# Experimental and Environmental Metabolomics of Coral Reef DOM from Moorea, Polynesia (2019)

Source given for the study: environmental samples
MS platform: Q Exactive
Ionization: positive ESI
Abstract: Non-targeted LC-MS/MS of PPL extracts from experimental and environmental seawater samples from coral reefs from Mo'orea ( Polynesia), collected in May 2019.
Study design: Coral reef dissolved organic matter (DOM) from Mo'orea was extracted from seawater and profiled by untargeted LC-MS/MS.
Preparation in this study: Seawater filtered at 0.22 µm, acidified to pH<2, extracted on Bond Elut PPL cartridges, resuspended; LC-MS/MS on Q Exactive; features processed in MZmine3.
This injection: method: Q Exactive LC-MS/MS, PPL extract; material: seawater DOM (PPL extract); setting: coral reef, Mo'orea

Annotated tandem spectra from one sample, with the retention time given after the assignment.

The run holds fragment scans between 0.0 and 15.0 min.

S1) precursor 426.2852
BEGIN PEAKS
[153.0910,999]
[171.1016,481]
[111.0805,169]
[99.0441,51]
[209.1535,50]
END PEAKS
Ion formula C23H40NO6+; adduct and structure open. tR 9.6 min.
Peaks: 99.0441: C5H7O2+ | 111.0805: C7H11O+ | 171.1016: C9H15O3+ | 209.1535: C13H21O2+

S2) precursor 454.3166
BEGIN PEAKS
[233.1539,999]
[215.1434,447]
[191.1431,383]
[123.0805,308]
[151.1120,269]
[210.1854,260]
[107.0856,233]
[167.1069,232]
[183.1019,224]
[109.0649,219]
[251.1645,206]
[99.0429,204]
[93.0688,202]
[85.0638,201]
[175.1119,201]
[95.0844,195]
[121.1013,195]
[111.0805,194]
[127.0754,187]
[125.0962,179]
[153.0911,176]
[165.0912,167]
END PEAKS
Ion formula C25H44NO6+; adduct and structure open. tR 10.2 min.
Peaks: 107.0856: C8H11+ | 109.0649: C7H9O+ | 111.0805: C7H11O+ | 151.1120: C10H15O+ | 175.1119: C12H15O+ | 183.1019: C10H15O3+ | 191.1431: C13H19O+ | 210.1854: C13H24NO+ | 215.1434: C15H19O+ | 233.1539: C15H21O2+ | 251.1645: C15H23O3+

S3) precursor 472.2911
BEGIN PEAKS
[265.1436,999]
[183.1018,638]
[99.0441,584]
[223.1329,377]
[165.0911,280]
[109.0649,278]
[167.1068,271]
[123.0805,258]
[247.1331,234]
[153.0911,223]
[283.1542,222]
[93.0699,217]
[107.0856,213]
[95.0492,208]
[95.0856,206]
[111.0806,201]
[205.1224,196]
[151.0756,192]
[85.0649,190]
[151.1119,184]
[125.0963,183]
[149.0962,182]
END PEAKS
C24H42NO8+; most likely C24H38O8 as [M+NH4]+. No structure assigned. tR 9.0 min.
Peaks: 85.0649: C5H9O+ | 93.0699: C7H9+ | 95.0492: C6H7O+ | 95.0856: C7H11+ | 99.0441: C5H7O2+ | 107.0856: C8H11+ | 109.0649: C7H9O+ | 111.0806: C7H11O+ | 151.0756: C9H11O2+ | 151.1119: C10H15O+ | 183.1018: C10H15O3+ | 205.1224: C13H17O2+ | 223.1329: C13H19O3+ | 247.1331: C15H19O3+ | 265.1436: C15H21O4+ | 283.1542: C15H23O5+

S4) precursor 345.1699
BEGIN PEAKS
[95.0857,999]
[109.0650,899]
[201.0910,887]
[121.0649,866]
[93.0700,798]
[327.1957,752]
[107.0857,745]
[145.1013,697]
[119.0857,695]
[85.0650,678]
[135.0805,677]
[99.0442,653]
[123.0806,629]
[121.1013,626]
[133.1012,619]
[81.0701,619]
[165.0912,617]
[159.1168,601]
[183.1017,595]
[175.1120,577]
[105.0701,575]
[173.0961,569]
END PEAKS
Ion formula C20H25O5+; adduct and structure open. tR 10.3 min.
Peaks: 81.0701: C6H9+ | 85.0650: C5H9O+ | 93.0700: C7H9+ | 95.0857: C7H11+ | 99.0442: C5H7O2+ | 105.0701: C8H9+ | 107.0857: C8H11+ | 109.0650: C7H9O+ | 119.0857: C9H11+ | 145.1013: C11H13+ | 159.1168: C12H15+ | 173.0961: C12H13O+ | 175.1120: C12H15O+ | 183.1017: C10H15O3+ | 201.0910: C13H13O2+

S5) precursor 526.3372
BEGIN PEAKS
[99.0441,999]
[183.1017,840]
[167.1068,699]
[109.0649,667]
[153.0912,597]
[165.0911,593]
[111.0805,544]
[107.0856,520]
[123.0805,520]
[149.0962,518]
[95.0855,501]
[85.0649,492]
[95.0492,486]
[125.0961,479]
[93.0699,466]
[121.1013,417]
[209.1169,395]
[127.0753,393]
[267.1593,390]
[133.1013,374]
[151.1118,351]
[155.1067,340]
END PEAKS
C28H48NO8+; most likely C28H44O8 as [M+NH4]+. No structure assigned. tR 9.8 min.
Peaks: 85.0649: C5H9O+ | 93.0699: C7H9+ | 95.0492: C6H7O+ | 95.0855: C7H11+ | 99.0441: C5H7O2+ | 107.0856: C8H11+ | 109.0649: C7H9O+ | 111.0805: C7H11O+ | 151.1118: C10H15O+ | 155.1067: C9H15O2+ | 183.1017: C10H15O3+ | 209.1169: C12H17O3+ | 267.1593: C15H23O4+

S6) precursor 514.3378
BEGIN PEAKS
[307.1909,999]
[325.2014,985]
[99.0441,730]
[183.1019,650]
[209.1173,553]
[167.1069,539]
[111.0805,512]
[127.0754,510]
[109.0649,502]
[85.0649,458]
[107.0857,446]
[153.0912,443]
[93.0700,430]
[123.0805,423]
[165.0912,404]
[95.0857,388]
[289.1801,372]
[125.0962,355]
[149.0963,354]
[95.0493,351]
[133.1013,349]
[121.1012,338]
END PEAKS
C27H48NO8+; most likely C27H44O8 as [M+NH4]+. No structure assigned. tR 10.0 min.
Peaks: 85.0649: C5H9O+ | 93.0700: C7H9+ | 95.0493: C6H7O+ | 95.0857: C7H11+ | 99.0441: C5H7O2+ | 107.0857: C8H11+ | 109.0649: C7H9O+ | 111.0805: C7H11O+ | 183.1019: C10H15O3+ | 209.1173: C12H17O3+ | 307.1909: C18H27O4+ | 325.2014: C18H29O5+

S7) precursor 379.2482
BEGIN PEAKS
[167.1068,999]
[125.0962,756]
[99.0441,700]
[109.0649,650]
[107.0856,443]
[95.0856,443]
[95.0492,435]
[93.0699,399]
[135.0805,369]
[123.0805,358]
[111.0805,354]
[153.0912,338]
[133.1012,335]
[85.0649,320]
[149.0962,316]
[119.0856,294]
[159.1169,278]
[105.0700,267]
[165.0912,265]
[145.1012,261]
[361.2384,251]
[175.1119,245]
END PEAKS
Ion formula C22H35O5+; adduct and structure open. tR 8.2 min.
Peaks: 85.0649: C5H9O+ | 93.0699: C7H9+ | 95.0492: C6H7O+ | 95.0856: C7H11+ | 99.0441: C5H7O2+ | 105.0700: C8H9+ | 107.0856: C8H11+ | 109.0649: C7H9O+ | 111.0805: C7H11O+ | 119.0856: C9H11+ | 145.1012: C11H13+ | 159.1169: C12H15+ | 175.1119: C12H15O+ | 361.2384: C22H33O4+

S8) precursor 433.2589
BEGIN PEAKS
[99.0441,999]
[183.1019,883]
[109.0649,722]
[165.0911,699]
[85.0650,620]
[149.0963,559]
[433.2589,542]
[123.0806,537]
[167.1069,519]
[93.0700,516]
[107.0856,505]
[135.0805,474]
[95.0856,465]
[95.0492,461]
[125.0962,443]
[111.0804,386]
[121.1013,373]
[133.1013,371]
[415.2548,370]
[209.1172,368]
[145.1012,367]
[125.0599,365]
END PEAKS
Ion formula C25H37O6+; adduct and structure open. tR 8.7 min.
Peaks: 85.0650: C5H9O+ | 93.0700: C7H9+ | 95.0492: C6H7O+ | 95.0856: C7H11+ | 99.0441: C5H7O2+ | 107.0856: C8H11+ | 109.0649: C7H9O+ | 111.0804: C7H11O+ | 145.1012: C11H13+ | 183.1019: C10H15O3+ | 209.1172: C12H17O3+ | 433.2589: precursor

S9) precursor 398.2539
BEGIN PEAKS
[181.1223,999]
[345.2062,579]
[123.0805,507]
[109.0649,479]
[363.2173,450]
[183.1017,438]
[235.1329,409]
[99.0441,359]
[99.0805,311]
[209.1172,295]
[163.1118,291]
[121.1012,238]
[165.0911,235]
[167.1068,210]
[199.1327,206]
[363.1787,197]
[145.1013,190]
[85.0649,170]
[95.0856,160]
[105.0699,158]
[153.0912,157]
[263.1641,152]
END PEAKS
C21H36NO6+; most likely C21H32O6 as [M+NH4]+. No structure assigned. tR 8.8 min.
Peaks: 85.0649: C5H9O+ | 95.0856: C7H11+ | 99.0441: C5H7O2+ | 99.0805: C6H11O+ | 105.0699: C8H9+ | 109.0649: C7H9O+ | 145.1013: C11H13+ | 163.1118: C11H15O+ | 181.1223: C11H17O2+ | 183.1017: C10H15O3+ | 199.1327: C11H19O3+ | 209.1172: C12H17O3+ | 235.1329: C14H19O3+ | 263.1641: C16H23O3+ | 345.2062: C21H29O4+ | 363.2173: C21H31O5+

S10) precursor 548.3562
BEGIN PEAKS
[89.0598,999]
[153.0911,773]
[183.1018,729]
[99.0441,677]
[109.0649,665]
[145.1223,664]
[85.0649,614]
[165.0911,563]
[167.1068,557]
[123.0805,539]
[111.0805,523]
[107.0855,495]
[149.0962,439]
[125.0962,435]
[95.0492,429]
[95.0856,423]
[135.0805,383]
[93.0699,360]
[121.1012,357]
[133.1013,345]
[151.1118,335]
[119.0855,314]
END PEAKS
Ion formula C31H50NO7+; adduct and structure open. Another ion of the same compound would help confirm this. tR 10.5 min.
Peaks: 85.0649: C5H9O+ | 93.0699: C7H9+ | 95.0492: C6H7O+ | 95.0856: C7H11+ | 99.0441: C5H7O2+ | 107.0855: C8H11+ | 109.0649: C7H9O+ | 111.0805: C7H11O+ | 119.0855: C9H11+ | 145.1223: C8H17O2+ | 151.1118: C10H15O+ | 183.1018: C10H15O3+

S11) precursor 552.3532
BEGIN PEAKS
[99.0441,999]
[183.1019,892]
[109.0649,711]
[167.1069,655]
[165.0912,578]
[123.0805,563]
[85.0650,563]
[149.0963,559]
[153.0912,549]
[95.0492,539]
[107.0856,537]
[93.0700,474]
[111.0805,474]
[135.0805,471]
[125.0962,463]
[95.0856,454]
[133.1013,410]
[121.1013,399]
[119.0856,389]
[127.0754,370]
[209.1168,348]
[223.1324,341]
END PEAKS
C30H50NO8+; most likely C30H46O8 as [M+NH4]+. No structure assigned. tR 10.1 min.
Peaks: 85.0650: C5H9O+ | 93.0700: C7H9+ | 95.0492: C6H7O+ | 95.0856: C7H11+ | 99.0441: C5H7O2+ | 107.0856: C8H11+ | 109.0649: C7H9O+ | 111.0805: C7H11O+ | 119.0856: C9H11+ | 183.1019: C10H15O3+ | 209.1168: C12H17O3+ | 223.1324: C13H19O3+

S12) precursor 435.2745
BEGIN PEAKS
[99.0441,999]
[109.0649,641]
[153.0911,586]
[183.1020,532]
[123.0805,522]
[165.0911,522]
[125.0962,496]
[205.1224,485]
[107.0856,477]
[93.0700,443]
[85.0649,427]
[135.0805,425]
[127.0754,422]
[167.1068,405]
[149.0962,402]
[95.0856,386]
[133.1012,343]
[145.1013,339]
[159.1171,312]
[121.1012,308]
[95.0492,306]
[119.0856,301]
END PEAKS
Ion formula C25H39O6+; adduct and structure open. tR 8.2 min.
Peaks: 85.0649: C5H9O+ | 93.0700: C7H9+ | 95.0492: C6H7O+ | 95.0856: C7H11+ | 99.0441: C5H7O2+ | 107.0856: C8H11+ | 109.0649: C7H9O+ | 119.0856: C9H11+ | 145.1013: C11H13+ | 159.1171: C12H15+ | 183.1020: C10H15O3+ | 205.1224: C13H17O2+

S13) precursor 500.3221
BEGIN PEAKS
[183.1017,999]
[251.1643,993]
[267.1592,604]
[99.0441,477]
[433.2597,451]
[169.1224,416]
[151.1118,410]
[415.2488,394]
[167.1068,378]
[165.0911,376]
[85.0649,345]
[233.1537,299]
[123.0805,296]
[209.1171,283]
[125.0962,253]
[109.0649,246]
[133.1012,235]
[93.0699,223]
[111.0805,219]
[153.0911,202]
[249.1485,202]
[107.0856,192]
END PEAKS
C26H46NO8+; most likely C26H42O8 as [M+NH4]+. No structure assigned. tR 9.1 min.
Peaks: 85.0649: C5H9O+ | 93.0699: C7H9+ | 99.0441: C5H7O2+ | 107.0856: C8H11+ | 109.0649: C7H9O+ | 111.0805: C7H11O+ | 151.1118: C10H15O+ | 169.1224: C10H17O2+ | 183.1017: C10H15O3+ | 209.1171: C12H17O3+ | 233.1537: C15H21O2+ | 249.1485: C15H21O3+ | 251.1643: C15H23O3+ | 267.1592: C15H23O4+ | 415.2488: C25H35O5+ | 433.2597: C25H37O6+

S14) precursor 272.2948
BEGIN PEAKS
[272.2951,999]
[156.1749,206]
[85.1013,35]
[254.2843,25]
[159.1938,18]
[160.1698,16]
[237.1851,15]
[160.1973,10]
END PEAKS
Ion formula C17H38NO+; adduct and structure open. tR 9.6 min.
Peaks: 85.1013: C6H13+ | 156.1749: C10H22N+ | 160.1698: C9H22NO+ | 254.2843: C17H36N+ | 272.2951: precursor

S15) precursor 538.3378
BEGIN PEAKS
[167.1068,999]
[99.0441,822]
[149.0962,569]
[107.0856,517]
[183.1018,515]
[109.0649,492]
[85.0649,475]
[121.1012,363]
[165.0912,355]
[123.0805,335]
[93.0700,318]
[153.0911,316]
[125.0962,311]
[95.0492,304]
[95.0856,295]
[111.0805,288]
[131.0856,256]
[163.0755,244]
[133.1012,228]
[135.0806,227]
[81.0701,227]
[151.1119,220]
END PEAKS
C29H48NO8+; most likely C29H44O8 as [M+NH4]+. No structure assigned. tR 10.1 min.
Peaks: 81.0701: C6H9+ | 85.0649: C5H9O+ | 93.0700: C7H9+ | 95.0492: C6H7O+ | 95.0856: C7H11+ | 99.0441: C5H7O2+ | 107.0856: C8H11+ | 109.0649: C7H9O+ | 111.0805: C7H11O+ | 131.0856: C10H11+ | 151.1119: C10H15O+ | 163.0755: C10H11O2+ | 183.1018: C10H15O3+

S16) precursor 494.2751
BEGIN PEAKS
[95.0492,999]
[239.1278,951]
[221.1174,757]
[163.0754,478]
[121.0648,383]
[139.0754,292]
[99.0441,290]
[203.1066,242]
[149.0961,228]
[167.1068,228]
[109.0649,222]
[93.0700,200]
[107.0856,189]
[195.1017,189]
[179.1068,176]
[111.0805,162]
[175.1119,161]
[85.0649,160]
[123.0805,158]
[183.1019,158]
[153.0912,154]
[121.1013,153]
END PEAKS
Ion formula C26H40NO8+; adduct and structure open. tR 10.3 min.
Peaks: 85.0649: C5H9O+ | 93.0700: C7H9+ | 95.0492: C6H7O+ | 99.0441: C5H7O2+ | 107.0856: C8H11+ | 109.0649: C7H9O+ | 111.0805: C7H11O+ | 139.0754: C8H11O2+ | 163.0754: C10H11O2+ | 175.1119: C12H15O+ | 179.1068: C11H15O2+ | 183.1019: C10H15O3+ | 195.1017: C11H15O3+ | 203.1066: C13H15O2+ | 221.1174: C13H17O3+ | 239.1278: C13H19O4+

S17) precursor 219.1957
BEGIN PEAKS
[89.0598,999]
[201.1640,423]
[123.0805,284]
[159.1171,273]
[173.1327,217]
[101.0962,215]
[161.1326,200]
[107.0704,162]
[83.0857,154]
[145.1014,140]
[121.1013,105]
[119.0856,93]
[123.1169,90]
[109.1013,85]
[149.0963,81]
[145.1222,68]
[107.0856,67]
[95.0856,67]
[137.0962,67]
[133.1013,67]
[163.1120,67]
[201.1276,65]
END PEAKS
C12H27O3+; most likely C12H26O3 as [M+H]+. No structure assigned. Likely class: Organooxygen compounds. tR 10.0 min.
Peaks: 83.0857: C6H11+ | 95.0856: C7H11+ | 101.0962: C6H13O+ | 107.0704: C4H11O3+ | 107.0856: C8H11+ | 109.1013: C8H13+ | 123.1169: C9H15+ | 145.1222: C8H17O2+

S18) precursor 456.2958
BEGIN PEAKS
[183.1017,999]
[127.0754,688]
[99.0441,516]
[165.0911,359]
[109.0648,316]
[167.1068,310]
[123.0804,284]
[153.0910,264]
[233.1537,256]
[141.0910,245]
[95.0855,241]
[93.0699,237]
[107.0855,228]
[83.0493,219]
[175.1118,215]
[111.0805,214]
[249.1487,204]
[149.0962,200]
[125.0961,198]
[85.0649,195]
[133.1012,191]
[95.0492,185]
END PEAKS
C24H42NO7+; most likely C24H38O7 as [M+NH4]+. No structure assigned. tR 9.4 min.
Peaks: 83.0493: C5H7O+ | 85.0649: C5H9O+ | 93.0699: C7H9+ | 95.0492: C6H7O+ | 95.0855: C7H11+ | 99.0441: C5H7O2+ | 107.0855: C8H11+ | 109.0648: C7H9O+ | 111.0805: C7H11O+ | 141.0910: C8H13O2+ | 175.1118: C12H15O+ | 183.1017: C10H15O3+ | 233.1537: C15H21O2+ | 249.1487: C15H21O3+

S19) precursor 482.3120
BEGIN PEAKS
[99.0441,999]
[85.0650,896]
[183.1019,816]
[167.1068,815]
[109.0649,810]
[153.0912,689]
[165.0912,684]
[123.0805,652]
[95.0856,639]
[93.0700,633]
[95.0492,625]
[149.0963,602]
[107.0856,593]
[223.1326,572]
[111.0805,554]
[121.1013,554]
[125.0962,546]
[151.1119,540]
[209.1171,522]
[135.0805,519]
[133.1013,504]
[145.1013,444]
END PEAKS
C26H44NO7+; most likely C26H40O7 as [M+NH4]+. No structure assigned. tR 9.9 min.
Peaks: 85.0650: C5H9O+ | 93.0700: C7H9+ | 95.0492: C6H7O+ | 95.0856: C7H11+ | 99.0441: C5H7O2+ | 107.0856: C8H11+ | 109.0649: C7H9O+ | 111.0805: C7H11O+ | 145.1013: C11H13+ | 151.1119: C10H15O+ | 183.1019: C10H15O3+ | 209.1171: C12H17O3+ | 223.1326: C13H19O3+

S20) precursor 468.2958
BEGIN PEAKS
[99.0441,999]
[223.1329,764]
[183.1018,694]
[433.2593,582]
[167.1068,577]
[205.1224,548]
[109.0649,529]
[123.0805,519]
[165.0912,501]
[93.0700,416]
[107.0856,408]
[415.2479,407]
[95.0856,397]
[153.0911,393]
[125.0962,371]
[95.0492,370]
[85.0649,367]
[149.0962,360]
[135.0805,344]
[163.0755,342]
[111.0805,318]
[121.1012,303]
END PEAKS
C25H42NO7+; most likely C25H38O7 as [M+NH4]+. No structure assigned. tR 9.7 min.
Peaks: 85.0649: C5H9O+ | 93.0700: C7H9+ | 95.0492: C6H7O+ | 95.0856: C7H11+ | 99.0441: C5H7O2+ | 107.0856: C8H11+ | 109.0649: C7H9O+ | 111.0805: C7H11O+ | 163.0755: C10H11O2+ | 183.1018: C10H15O3+ | 205.1224: C13H17O2+ | 223.1329: C13H19O3+ | 415.2479: C25H35O5+ | 433.2593: C25H37O6+
